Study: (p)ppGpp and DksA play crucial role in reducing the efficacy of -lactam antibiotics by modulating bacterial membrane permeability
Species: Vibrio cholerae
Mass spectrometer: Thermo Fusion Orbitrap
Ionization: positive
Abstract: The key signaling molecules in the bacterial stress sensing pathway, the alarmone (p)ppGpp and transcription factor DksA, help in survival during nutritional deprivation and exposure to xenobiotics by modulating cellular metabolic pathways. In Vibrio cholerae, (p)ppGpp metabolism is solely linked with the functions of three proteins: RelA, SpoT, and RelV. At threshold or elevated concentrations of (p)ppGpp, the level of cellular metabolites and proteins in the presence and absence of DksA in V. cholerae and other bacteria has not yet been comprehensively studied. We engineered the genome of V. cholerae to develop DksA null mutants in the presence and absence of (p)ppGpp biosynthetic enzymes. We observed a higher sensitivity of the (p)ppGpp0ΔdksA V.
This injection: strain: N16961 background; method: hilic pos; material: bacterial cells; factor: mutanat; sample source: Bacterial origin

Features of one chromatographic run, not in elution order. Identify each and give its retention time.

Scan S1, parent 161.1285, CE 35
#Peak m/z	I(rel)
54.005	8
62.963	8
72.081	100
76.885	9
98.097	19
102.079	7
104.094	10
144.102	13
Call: Ion formula C7H17N2O2+; adduct and structure open. Observed at 8.3 min.
Annotated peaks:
- 144.102: C7H14NO2+ (NH3 lost)
- 98.097: C6H12N+ (CH5NO2 lost)
- 72.081: C4H10N+ (C3H7NO2 lost)

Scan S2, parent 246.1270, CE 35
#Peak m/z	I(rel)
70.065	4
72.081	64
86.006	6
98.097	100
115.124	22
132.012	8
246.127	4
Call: Tentative composition C10H20N3O2S+. Observed at 6.5 min.
Annotated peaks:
- 246.127: C10H20N3O2S+ (precursor)
- 132.012: C4H6NO2S+
- 115.124: C6H15N2+
- 98.097: C6H12N+
- 86.006: C3H4NS+
- 72.081: C4H10N+

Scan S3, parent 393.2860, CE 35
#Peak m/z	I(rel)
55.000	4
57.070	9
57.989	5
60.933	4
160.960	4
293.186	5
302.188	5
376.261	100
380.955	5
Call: C21H37N4O3+; most likely C21H33N3O3 as [M+NH4]+. No structure assigned. Class: Benzene and substituted derivatives. Observed at 13.5 min.
Annotated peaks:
- 376.261: C21H34N3O3+ (NH3 lost)
- 293.186: C16H25N2O3+
- 57.070: C4H9+
Structure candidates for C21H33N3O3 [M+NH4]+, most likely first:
- CC(C)(C)C(=O)Nc1cc(NC(=O)C(C)(C)C)cc(NC(=O)C(C)(C)C)c1, p=35%
- something else, p=65%

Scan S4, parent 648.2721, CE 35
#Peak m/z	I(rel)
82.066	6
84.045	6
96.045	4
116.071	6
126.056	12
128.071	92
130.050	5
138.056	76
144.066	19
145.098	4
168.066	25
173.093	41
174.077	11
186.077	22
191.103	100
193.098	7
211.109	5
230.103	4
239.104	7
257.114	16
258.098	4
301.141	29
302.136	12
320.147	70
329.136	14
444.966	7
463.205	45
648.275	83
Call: C26H42N5O14+; most likely C26H41N5O14 as [M+H]+. No structure assigned. Observed at 6.1 min.
Annotated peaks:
- 648.275: C26H42N5O14+ (precursor)
- 329.136: C14H21N2O7+
- 320.147: C12H22N3O7+
- 302.136: C12H20N3O6+
- 301.141: C13H21N2O6+
- 258.098: C11H16NO6+
- 257.114: C11H17N2O5+
- 239.104: C11H15N2O4+
- 211.109: C10H15N2O3+
- 193.098: C10H13N2O2+
- 191.103: C7H15N2O4+
- 186.077: C8H12NO4+
- 174.077: C7H12NO4+
- 173.093: C7H13N2O3+
- 168.066: C8H10NO3+
- 145.098: C6H13N2O2+
- 144.066: C6H10NO3+
- 138.056: C7H8NO2+
- 130.050: C5H8NO3+
- 128.071: C6H10NO2+
- 126.056: C6H8NO2+
- 116.071: C5H10NO2+
- 84.045: C4H6NO+
- 82.066: C5H8N+
Structure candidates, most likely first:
- CC(=O)NC1C2OCC(O2)C(O)C1OC(C)C(=O)NC(C)C(=O)NC(CCC(=O)NC(CCCC(N)C(=O)O)C(=O)O)C(=O)O as [M+H]+, p=21%
- CC(=O)NC1C(O)OC(CO)C(O)C1OC(C)C(=O)NC(C)C(=O)NC(CCC(=O)NC(CCCC(N)C(=O)O)C(=O)O)C(=O)O as [M+H-H2O]+, p=13%
- something else, p=66%

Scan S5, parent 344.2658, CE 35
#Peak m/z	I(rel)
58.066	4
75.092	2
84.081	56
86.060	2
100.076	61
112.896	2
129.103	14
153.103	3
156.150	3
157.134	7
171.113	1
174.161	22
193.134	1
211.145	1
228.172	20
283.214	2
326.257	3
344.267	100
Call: Ion C16H34N5O3+; neutral C16H33N5O3, RDBE 3; structure open. Observed at 5.7 min.
Annotated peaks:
- 344.267: C16H34N5O3+ (precursor)
- 326.257: C16H32N5O2+ (H2O lost)
- 228.172: C11H22N3O2+
- 174.161: C8H20N3O+
- 157.134: C8H17N2O+
- 156.150: C8H18N3+
- 153.103: C8H13N2O+
- 129.103: C6H13N2O+
- 100.076: C5H10NO+
- 84.081: C5H10N+
- 58.066: C3H8N+

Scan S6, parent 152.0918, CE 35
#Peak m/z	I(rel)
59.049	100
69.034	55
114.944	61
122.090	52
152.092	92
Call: Ion formula C5H14NO4+; adduct and structure open. Observed at 8.0 min.
Annotated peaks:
- 152.092: C5H14NO4+ (precursor)
- 69.034: C4H5O+ (CH9NO3 lost)
- 59.049: C3H7O+ (C2H7NO3 lost)

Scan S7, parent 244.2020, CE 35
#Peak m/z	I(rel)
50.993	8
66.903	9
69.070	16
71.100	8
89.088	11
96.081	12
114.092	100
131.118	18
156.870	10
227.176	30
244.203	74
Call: Ion formula C12H26N3O2+; adduct and structure open. Observed at 6.6 min.
Annotated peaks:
- 244.203: C12H26N3O2+ (precursor)
- 227.176: C12H23N2O2+ (NH3 lost)
- 131.118: C6H15N2O+
- 114.092: C6H12NO+
- 96.081: C6H10N+
- 69.070: C5H9+

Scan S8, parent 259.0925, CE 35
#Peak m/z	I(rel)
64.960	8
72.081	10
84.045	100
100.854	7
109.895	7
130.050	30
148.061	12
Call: Ion formula C10H15N2O6+; adduct and structure open. Class: Carboxylic acids and derivatives. Observed at 6.0 min.
Annotated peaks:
- 148.061: C5H10NO4+
- 130.050: C5H8NO3+
- 84.045: C4H6NO+
- 72.081: C4H10N+
Structure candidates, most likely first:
- .gamma.-Glutamyl-L-glutamic Acid, NC(CCC(=O)NC(CCC(=O)O)C(=O)O)C(=O)O as [M+H-H2O]+, p=16%
- PyroGlu-Glu, O=C(O)CCC(NC(=O)C1CCC(=O)N1)C(=O)O as [M+H]+, p=10%
- something else, p=74%

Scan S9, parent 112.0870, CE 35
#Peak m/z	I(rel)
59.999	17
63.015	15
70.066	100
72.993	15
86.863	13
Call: Ion formula C5H10N3+; adduct and structure open. Observed at 8.7 min.
Annotated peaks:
- 70.066: C4H8N+ (CH2N2 lost)

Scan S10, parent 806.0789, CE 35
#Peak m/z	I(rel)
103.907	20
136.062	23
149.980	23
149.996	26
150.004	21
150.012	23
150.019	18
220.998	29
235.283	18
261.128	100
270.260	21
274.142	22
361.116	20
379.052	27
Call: C21H36N7O16P3S, seen as [M+K]+; assigned to Coenzyme a, CC(C)(COP(=O)(O)OP(=O)(O)OCC1OC(n2cnc3c(N)ncnc32)C(O)C1OP(=O)(O)O)C(O)C(=O)NCCC(=O)NCCS. Class: Purine nucleotides. Observed at 6.0 min.
Annotated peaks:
- 150.004: C3H4NO6+
- 149.980: CH5KNO5+
- 136.062: C5H6N5+ protonated adenine
Structure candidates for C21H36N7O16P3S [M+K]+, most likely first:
- Coenzyme a, CC(C)(COP(=O)(O)OP(=O)(O)OCC1OC(n2cnc3c(N)ncnc32)C(O)C1OP(=O)(O)O)C(O)C(=O)NCCC(=O)NCCS, p=96%
- something else, p=4%

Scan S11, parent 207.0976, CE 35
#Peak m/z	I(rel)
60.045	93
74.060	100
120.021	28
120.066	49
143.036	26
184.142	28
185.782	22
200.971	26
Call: C7H15N2O5+; most likely C7H14N2O5 as [M+H]+. No structure assigned. Class: Carboxylic acids and derivatives. Observed at 5.9 min.
Annotated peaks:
- 120.066: C4H10NO3+ (C3H5NO2 lost)
- 120.021: C7H4O2+•
- 74.060: C3H8NO+
- 60.045: C2H6NO+
Structure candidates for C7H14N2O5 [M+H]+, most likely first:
- Serinylthreonine, CC(O)C(NC(=O)C(N)CO)C(=O)O, p=48%
- 2-amino-3-[(2S)-2-amino-3-hydroxypropanoyl]oxybutanoic acid, CC(OC(=O)C(N)CO)C(N)C(=O)O, p=3%
- something else, p=49%

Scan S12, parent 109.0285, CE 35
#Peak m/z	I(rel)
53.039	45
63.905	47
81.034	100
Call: Ion formula C6H5O2+; adduct and structure open. Observed at 6.3 min.
Annotated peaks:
- 81.034: C5H5O+ (CO lost)
- 53.039: C4H5+ (C2O2 lost)
Structure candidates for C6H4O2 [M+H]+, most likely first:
- 1,4-benzoquinone, O=C1C=CC(=O)C=C1, p=24%
- 1,2-Benzoquinone, O=C1C=CC=CC1=O, p=5%
- something else, p=71%

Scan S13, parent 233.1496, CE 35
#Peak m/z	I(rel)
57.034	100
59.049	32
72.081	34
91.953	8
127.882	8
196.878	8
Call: Ion formula C10H21N2O4+; adduct and structure open. Observed at 6.9 min.
Annotated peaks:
- 72.081: C4H10N+
- 59.049: C3H7O+
- 57.034: C3H5O+
